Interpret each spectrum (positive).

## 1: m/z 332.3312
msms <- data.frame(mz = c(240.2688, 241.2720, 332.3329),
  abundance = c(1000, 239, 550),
  label = c("C16H34N+ (C7H8 lost)", NA, "precursor"))
[M]+ of C23H42N: Benzyl-dimethyl-tetradecylammonium, CCCCCCCCCCCCCC[N+](C)(C)Cc1ccccc1, or an isomer much like it. Likely class: Benzene and substituted derivatives. It comes off at 7.1 min.
Possible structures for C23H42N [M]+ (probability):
Benzyl-dimethyl-tetradecylammonium, CCCCCCCCCCCCCC[N+](C)(C)Cc1ccccc1: 93%
none of these: 7%

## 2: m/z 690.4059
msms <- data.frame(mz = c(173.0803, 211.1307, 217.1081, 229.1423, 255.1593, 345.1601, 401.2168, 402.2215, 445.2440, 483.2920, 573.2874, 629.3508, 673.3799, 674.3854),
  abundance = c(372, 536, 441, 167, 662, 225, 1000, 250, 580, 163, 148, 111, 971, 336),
  label = c("C8H13O4+", NA, NA, "C12H21O4+", "C14H23O4+", NA, "C20H33O8+", NA, "C22H37O9+", NA, "C28H45O12+ (C6H15NO lost)", "C32H53O12+ (C2H7NO lost)", "C34H57O13+ (NH3 lost)", NA))
Likely formula C34H56O13 ([M+NH4]+, ion C34H60NO13+). It comes off at 7.1 min.

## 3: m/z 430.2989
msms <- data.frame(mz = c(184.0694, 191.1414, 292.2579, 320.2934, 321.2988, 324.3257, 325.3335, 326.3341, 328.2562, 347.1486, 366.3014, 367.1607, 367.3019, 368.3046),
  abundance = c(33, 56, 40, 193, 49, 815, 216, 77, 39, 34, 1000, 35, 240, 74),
  label = c(NA, NA, NA, "C21H38NO+ (C2H6O3S lost)", NA, "C21H42NO+ (C2H2O3S lost)", NA, NA, NA, NA, "C22H40NO3+ (CH4OS lost)", NA, NA, NA))
Likely formula C23H43NO4S ([M+H]+, ion C23H44NO4S+). Likely class: Carboxylic acids and derivatives. It comes off at 7.2 min.

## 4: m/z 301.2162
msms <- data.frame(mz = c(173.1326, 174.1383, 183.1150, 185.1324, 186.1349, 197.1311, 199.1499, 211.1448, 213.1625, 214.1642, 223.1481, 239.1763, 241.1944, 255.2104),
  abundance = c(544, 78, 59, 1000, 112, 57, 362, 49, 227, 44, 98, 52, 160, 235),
  label = c("C13H17+ (C7H12O2 lost)", NA, NA, "C14H17+ (C6H12O2 lost)", NA, NA, NA, NA, "C16H21+ (C4H8O2 lost)", NA, "C17H19+ (C3H10O2 lost)", NA, "C18H25+ (C2H4O2 lost)", "C19H27+ (CH2O2 lost)"))
Likely formula C20H28O2 ([M+H]+, ion C20H29O2+). It comes off at 7.2 min.
Possible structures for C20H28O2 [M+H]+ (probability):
dehydroabietic acid, CC(C)c1ccc2c(c1)CCC1C(C)(C(=O)O)CCCC21C: 12%
CC(C)c1ccc2c(c1)CC(O)C1C(C)(C=O)CCCC21C: 4%
CC(C)c1ccc2c(c1)CCC1C2(C)CCC(O)C1(C)C=O: 4%
none of these: 80%

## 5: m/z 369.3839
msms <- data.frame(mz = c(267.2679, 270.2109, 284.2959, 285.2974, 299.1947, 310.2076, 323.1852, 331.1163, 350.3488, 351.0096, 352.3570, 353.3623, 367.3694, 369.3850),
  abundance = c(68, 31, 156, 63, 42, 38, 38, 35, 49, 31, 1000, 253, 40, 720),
  label = c("C18H35O+ (C5H14N2 lost)", NA, "C18H38NO+ (C5H11N lost)", NA, NA, NA, NA, NA, NA, NA, "C23H46NO+ (NH3 lost)", NA, NA, "precursor"))
Likely formula C23H48N2O ([M+H]+, ion C23H49N2O+). Likely class: Fatty Acyls. It comes off at 7.3 min.

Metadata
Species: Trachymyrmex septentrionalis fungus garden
Instrument: maXis
Study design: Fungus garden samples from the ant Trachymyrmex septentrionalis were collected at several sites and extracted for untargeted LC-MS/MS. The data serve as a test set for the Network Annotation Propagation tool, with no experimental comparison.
Extract: dichloromethane/methanol
Method: C18 reversed phase, ESI, maXis Q-TOF
Material: fungus garden
Data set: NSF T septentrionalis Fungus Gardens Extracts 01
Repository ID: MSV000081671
